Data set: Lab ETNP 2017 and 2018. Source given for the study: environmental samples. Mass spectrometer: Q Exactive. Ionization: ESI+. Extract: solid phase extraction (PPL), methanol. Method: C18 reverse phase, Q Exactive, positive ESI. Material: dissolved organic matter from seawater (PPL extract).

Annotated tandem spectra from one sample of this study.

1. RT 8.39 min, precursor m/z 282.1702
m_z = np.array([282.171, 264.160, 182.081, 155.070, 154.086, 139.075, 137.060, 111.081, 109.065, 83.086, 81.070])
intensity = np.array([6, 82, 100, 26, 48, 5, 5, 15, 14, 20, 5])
Ion C15H24NO4+, likely [M+H]+ of C15H23NO4; structure open.
Peak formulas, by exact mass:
  81.070 C6H9+
  83.086 C6H11+ loss of C9H13NO4
  109.065 C7H9O+ loss of C8H15NO3
  111.081 C7H11O+ loss of C8H13NO3
  137.060 C8H9O2+ loss of C7H15NO2
  139.075 C8H11O2+ loss of C7H13NO2
  154.086 C8H12NO2+ loss of C7H12O2
  155.070 C8H11O3+ loss of C7H13NO
  182.081 C9H12NO3+ loss of C6H12O
  264.160 C15H22NO3+ loss of H2O
  282.171 C15H24NO4+ (precursor)

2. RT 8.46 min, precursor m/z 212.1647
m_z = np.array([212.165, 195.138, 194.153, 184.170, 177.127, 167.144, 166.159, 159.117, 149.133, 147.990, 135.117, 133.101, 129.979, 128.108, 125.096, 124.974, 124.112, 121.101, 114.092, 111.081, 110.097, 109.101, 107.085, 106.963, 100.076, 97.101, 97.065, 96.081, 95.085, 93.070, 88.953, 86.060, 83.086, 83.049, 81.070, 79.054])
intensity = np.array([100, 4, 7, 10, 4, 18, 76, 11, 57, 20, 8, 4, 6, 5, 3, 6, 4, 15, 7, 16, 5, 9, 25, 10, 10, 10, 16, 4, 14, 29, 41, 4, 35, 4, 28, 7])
Ion formula C12H22NO2+; adduct and structure open.
Peak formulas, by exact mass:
  79.054 C6H7+ loss of C6H15NO2
  81.070 C6H9+ loss of C6H13NO2
  83.049 C5H7O+ loss of C7H15NO
  83.086 C6H11+ loss of C6H11NO2
  86.060 C4H8NO+ loss of C8H14O
  93.070 C7H9+ loss of C5H13NO2
  95.085 C7H11+ loss of C5H11NO2
  96.081 C6H10N+ loss of C6H12O2
  97.065 C6H9O+ loss of C6H13NO
  97.101 C7H13+ loss of C5H9NO2
  100.076 C5H10NO+ loss of C7H12O
  107.085 C8H11+ loss of C4H11NO2
  109.101 C8H13+ loss of C4H9NO2
  110.097 C7H12N+ loss of C5H10O2
  111.081 C7H11O+ loss of C5H11NO
  114.092 C6H12NO+ loss of C6H10O
  121.101 C9H13+ loss of C3H9NO2
  124.112 C8H14N+ loss of C4H8O2
  125.096 C8H13O+ loss of C4H9NO
  128.108 C7H14NO+ loss of C5H8O
  133.101 C10H13+ loss of C2H9NO2
  135.117 C10H15+ loss of C2H7NO2
  149.133 C11H17+ loss of CH5NO2
  159.117 C12H15+ loss of 2 H2O + NH3
  166.159 C11H20N+ loss of CH2O2
  167.144 C11H19O+ loss of CH3NO
  177.127 C12H17O+ loss of H2O + NH3
  184.170 C11H22NO+ loss of CO
  195.138 C12H19O2+ loss of NH3
  212.165 C12H22NO2+ (precursor)
Structure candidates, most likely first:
  16% azacyclotridecane-2,13-dione, O=C1CCCCCCCCCCC(=O)N1 as [M+H]+
  9% 12-amino-12-oxododecanoic acid, NC(=O)CCCCCCCCCCC(=O)O as [M+H-H2O]+ (in silico)
  75% not listed

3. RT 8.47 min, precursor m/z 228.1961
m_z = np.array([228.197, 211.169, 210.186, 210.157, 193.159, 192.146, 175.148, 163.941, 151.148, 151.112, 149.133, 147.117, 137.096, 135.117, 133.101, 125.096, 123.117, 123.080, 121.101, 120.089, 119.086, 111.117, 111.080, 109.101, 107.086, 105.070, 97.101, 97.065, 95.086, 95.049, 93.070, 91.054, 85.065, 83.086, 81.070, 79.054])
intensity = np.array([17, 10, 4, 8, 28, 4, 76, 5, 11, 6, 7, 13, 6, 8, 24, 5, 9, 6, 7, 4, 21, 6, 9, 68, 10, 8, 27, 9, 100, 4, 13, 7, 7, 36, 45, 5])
Ion formula C13H26NO2+; adduct and structure open. Likely class: Fatty Acyls.
Peak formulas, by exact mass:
  79.054 C6H7+ loss of C7H19NO2
  81.070 C6H9+ loss of C7H17NO2
  83.086 C6H11+ loss of C7H15NO2
  85.065 C5H9O+ loss of C8H17NO
  91.054 C7H7+ loss of C6H19NO2
  93.070 C7H9+ loss of C6H17NO2
  95.086 C7H11+ loss of C6H15NO2
  97.065 C6H9O+ loss of C7H17NO
  97.101 C7H13+ loss of C6H13NO2
  105.070 C8H9+ loss of C5H17NO2
  107.086 C8H11+ loss of C5H15NO2
  109.101 C8H13+ loss of C5H13NO2
  111.080 C7H11O+ loss of C6H15NO
  111.117 C8H15+ loss of C5H11NO2
  119.086 C9H11+ loss of C4H15NO2
  121.101 C9H13+ loss of C4H13NO2
  123.080 C8H11O+ loss of C5H15NO
  123.117 C9H15+ loss of C4H11NO2
  125.096 C8H13O+ loss of C5H13NO
  133.101 C10H13+ loss of C3H13NO2
  135.117 C10H15+ loss of C3H11NO2
  147.117 C11H15+ loss of C2H11NO2
  149.133 C11H17+ loss of C2H9NO2
  151.112 C10H15O+ loss of C3H11NO
  151.148 C11H19+ loss of C2H7NO2
  175.148 C13H19+ loss of 2 H2O + NH3
  193.159 C13H21O+ loss of H2O + NH3
  211.169 C13H23O2+ loss of NH3
  228.197 C13H26NO2+ (precursor)

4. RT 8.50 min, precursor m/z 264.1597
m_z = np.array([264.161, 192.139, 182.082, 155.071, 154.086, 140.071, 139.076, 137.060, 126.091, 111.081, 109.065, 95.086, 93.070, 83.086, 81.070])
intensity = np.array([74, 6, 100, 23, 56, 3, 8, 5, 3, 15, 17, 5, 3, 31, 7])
Ion formula C15H22NO3+; adduct and structure open.
Peak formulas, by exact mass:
  81.070 C6H9+ loss of C9H13NO3
  83.086 C6H11+ loss of C9H11NO3
  95.086 C7H11+ loss of C8H11NO3
  109.065 C7H9O+ loss of C8H13NO2
  111.081 C7H11O+ loss of C8H11NO2
  137.060 C8H9O2+ loss of C7H13NO
  139.076 C8H11O2+ loss of C7H11NO
  154.086 C8H12NO2+ loss of C7H10O
  155.071 C8H11O3+ loss of C7H11N
  182.082 C9H12NO3+ loss of C6H10
  192.139 C12H18NO+ loss of C3H4O2
  264.161 C15H22NO3+ (precursor)

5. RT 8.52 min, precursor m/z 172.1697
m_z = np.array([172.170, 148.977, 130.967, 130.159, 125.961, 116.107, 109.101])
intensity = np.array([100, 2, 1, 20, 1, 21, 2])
Ion C10H22NO+, likely [M+H]+ of C10H21NO; structure open. Likely class: Carboxylic acids and derivatives.
Peak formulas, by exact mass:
  109.101 C8H13+ loss of C2H9NO
  116.107 C6H14NO+ loss of C4H8
  130.159 C8H20N+ loss of C2H2O
  172.170 C10H22NO+ (precursor)
Structure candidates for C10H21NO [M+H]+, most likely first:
  17% N,N-Dibutylacetamide, CCCCN(CCCC)C(C)=O
  83% not listed

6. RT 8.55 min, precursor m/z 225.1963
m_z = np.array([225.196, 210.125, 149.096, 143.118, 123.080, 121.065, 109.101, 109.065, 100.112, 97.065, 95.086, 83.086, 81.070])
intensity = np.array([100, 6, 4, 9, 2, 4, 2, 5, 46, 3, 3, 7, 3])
Best structure, with high confidence: Dicyclohexylurea, O=C(NC1CCCCC1)NC1CCCCC1 (C13H24N2O, [M+H]+). Likely class: Organic carbonic acids and derivatives.
Peak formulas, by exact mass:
  81.070 C6H9+ loss of C7H16N2O
  83.086 C6H11+ loss of C7H14N2O
  95.086 C7H11+ loss of C6H14N2O
  97.065 C6H9O+ loss of C7H16N2
  100.112 C6H14N+ loss of C7H11NO
  109.065 C7H9O+ loss of C6H16N2
  109.101 C8H13+ loss of C5H12N2O
  121.065 C8H9O+ loss of C5H16N2
  123.080 C8H11O+ loss of C5H14N2
  143.118 C7H15N2O+ loss of C6H10
  225.196 C13H25N2O+ (precursor)
Structure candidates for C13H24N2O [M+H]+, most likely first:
  94% Dicyclohexylurea, O=C(NC1CCCCC1)NC1CCCCC1
  6% not listed

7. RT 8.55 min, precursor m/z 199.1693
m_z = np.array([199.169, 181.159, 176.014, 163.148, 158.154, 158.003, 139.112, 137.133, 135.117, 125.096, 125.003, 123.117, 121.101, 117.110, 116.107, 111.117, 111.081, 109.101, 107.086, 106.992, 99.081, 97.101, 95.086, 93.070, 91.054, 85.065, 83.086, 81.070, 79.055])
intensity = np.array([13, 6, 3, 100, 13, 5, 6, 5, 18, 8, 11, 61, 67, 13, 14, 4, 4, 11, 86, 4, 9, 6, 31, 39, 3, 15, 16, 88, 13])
Ion formula C12H23O2+; adduct and structure open.
Peak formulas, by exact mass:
  79.055 C6H7+ loss of C6H16O2
  81.070 C6H9+ loss of C6H14O2
  83.086 C6H11+ loss of C6H12O2
  85.065 C5H9O+ loss of C7H14O
  93.070 C7H9+ loss of C5H14O2
  95.086 C7H11+ loss of C5H12O2
  97.101 C7H13+ loss of C5H10O2
  99.081 C6H11O+ loss of C6H12O
  107.086 C8H11+ loss of C4H12O2
  109.101 C8H13+ loss of C4H10O2
  111.081 C7H11O+ loss of C5H12O
  111.117 C8H15+ loss of C4H8O2
  121.101 C9H13+ loss of C3H10O2
  123.117 C9H15+ loss of C3H8O2
  125.096 C8H13O+ loss of C4H10O
  135.117 C10H15+ loss of C2H8O2
  137.133 C10H17+ loss of C2H6O2
  139.112 C9H15O+ loss of C3H8O
  163.148 C12H19+ loss of 2 H2O
  181.159 C12H21O+ loss of H2O
  199.169 C12H23O2+ (precursor)

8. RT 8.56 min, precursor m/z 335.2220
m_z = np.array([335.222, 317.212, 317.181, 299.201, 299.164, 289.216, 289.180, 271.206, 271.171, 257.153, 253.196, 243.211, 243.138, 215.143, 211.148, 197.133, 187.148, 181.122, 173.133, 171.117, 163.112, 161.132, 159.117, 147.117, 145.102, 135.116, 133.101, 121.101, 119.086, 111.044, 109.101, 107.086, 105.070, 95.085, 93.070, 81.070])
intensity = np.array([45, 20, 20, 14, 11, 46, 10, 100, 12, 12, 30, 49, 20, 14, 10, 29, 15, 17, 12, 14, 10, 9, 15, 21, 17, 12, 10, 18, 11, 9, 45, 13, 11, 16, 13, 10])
Ion C20H31O4+, likely [M+H]+ of C20H30O4; structure open.
Peak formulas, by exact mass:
  81.070 C6H9+
  93.070 C7H9+
  95.085 C7H11+
  105.070 C8H9+
  107.086 C8H11+
  109.101 C8H13+
  111.044 C6H7O2+
  119.086 C9H11+
  121.101 C9H13+
  133.101 C10H13+
  135.116 C10H15+
  145.102 C11H13+ loss of C9H18O4
  147.117 C11H15+ loss of C9H16O4
  159.117 C12H15+ loss of C8H16O4
  161.132 C12H17+ loss of C8H14O4
  163.112 C11H15O+ loss of C9H16O3
  171.117 C13H15+ loss of C7H16O4
  173.133 C13H17+ loss of C7H14O4
  181.122 C11H17O2+ loss of C9H14O2
  187.148 C14H19+ loss of C6H12O4
  215.143 C15H19O+ loss of C5H12O3
  243.211 C18H27+ loss of C2H4O4
  253.196 C19H25+ loss of CH6O4
  257.153 C17H21O2+ loss of C3H10O2
  271.206 C19H27O+ loss of CH2O2 + H2O
  289.180 C18H25O3+ loss of C2H6O
  289.216 C19H29O2+ loss of CH2O2
  299.201 C20H27O2+ loss of 2 H2O
  317.212 C20H29O3+ loss of H2O
  335.222 C20H31O4+ (precursor)
Structure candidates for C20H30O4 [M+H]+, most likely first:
  7% C=CC1(C)CC(O)C2(CCC3C(C)(C(=O)O)CCCC3(C)C2=O)C1
  3% CC(C)C1(O)C=C2C(=O)CC3C(C)(C(=O)O)CCCC3(C)C2CC1
  90% not listed

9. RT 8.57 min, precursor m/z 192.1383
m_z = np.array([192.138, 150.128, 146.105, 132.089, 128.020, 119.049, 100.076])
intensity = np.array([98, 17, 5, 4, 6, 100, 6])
Ion C12H18NO+, likely [M+H]+ of C12H17NO; structure open. Likely class: Benzene and substituted derivatives.
Peak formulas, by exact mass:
  100.076 C5H10NO+ loss of C7H8
  119.049 C8H7O+ loss of C4H11N
  150.128 C10H16N+ loss of C2H2O
  192.138 C12H18NO+ (precursor)
Structure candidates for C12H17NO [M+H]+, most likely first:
  29% DEET, CCN(CC)C(=O)c1cccc(C)c1
  5% N,N-diethyl-4-methylbenzamide, CCN(CC)C(=O)c1ccc(C)cc1
  4% 4-methyl-N-(2-methylpropyl)benzamide, Cc1ccc(C(=O)NCC(C)C)cc1
  62% not listed

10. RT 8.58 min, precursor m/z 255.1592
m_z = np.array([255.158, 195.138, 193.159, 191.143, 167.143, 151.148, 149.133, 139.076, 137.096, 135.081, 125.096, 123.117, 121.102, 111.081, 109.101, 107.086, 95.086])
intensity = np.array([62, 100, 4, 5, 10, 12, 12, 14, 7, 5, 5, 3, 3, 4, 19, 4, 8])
Ion formula C14H23O4+; adduct and structure open.
Peak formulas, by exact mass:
  95.086 C7H11+ loss of C7H12O4
  109.101 C8H13+ loss of C6H10O4
  111.081 C7H11O+ loss of C7H12O3
  125.096 C8H13O+ loss of C6H10O3
  135.081 C9H11O+ loss of C5H12O3
  137.096 C9H13O+ loss of C5H10O3
  139.076 C8H11O2+ loss of C6H12O2
  149.133 C11H17+ loss of C3H6O4
  151.148 C11H19+ loss of C3H4O4
  167.143 C11H19O+ loss of C3H4O3
  191.143 C13H19O+ loss of CH2O2 + H2O
  195.138 C12H19O2+ loss of C2H4O2
  255.158 C14H23O4+ (precursor)

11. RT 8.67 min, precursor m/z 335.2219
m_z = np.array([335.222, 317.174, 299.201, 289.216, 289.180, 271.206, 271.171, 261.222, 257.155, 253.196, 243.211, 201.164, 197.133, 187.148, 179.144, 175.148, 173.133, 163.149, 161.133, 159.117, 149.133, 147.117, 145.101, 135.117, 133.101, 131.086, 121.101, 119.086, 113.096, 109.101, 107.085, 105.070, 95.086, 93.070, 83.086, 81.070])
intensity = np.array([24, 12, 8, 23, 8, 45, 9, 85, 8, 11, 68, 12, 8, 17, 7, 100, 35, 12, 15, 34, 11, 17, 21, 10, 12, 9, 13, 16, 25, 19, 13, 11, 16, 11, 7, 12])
Ion formula C20H31O4+; adduct and structure open.
Peak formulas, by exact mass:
  81.070 C6H9+
  83.086 C6H11+
  93.070 C7H9+
  95.086 C7H11+
  105.070 C8H9+
  107.085 C8H11+
  109.101 C8H13+
  113.096 C7H13O+
  119.086 C9H11+
  121.101 C9H13+
  131.086 C10H11+
  133.101 C10H13+
  135.117 C10H15+
  145.101 C11H13+ loss of C9H18O4
  147.117 C11H15+ loss of C9H16O4
  149.133 C11H17+ loss of C9H14O4
  159.117 C12H15+ loss of C8H16O4
  161.133 C12H17+ loss of C8H14O4
  163.149 C12H19+ loss of C8H12O4
  173.133 C13H17+ loss of C7H14O4
  175.148 C13H19+ loss of C7H12O4
  179.144 C12H19O+ loss of C8H12O3
  187.148 C14H19+ loss of C6H12O4
  201.164 C15H21+ loss of C5H10O4
  243.211 C18H27+ loss of C2H4O4
  253.196 C19H25+ loss of CH6O4
  257.155 C17H21O2+ loss of C3H10O2
  261.222 C18H29O+ loss of C2H2O3
  271.206 C19H27O+ loss of CH2O2 + H2O
  289.180 C18H25O3+ loss of C2H6O
  289.216 C19H29O2+ loss of CH2O2
  299.201 C20H27O2+ loss of 2 H2O
  335.222 C20H31O4+ (precursor)

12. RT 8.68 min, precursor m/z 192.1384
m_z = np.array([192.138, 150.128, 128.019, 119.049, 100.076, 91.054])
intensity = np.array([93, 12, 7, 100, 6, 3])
Ion C12H18NO+, likely [M+H]+ of C12H17NO; structure open. Likely class: Benzene and substituted derivatives.
Peak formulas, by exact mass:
  100.076 C5H10NO+ loss of C7H8
  119.049 C8H7O+ loss of C4H11N
  150.128 C10H16N+ loss of C2H2O
  192.138 C12H18NO+ (precursor)
Structure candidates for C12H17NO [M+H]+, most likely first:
  29% DEET, CCN(CC)C(=O)c1cccc(C)c1
  5% N,N-diethyl-4-methylbenzamide, CCN(CC)C(=O)c1ccc(C)cc1
  4% 4-methyl-N-(2-methylpropyl)benzamide, Cc1ccc(C(=O)NCC(C)C)cc1
  62% not listed
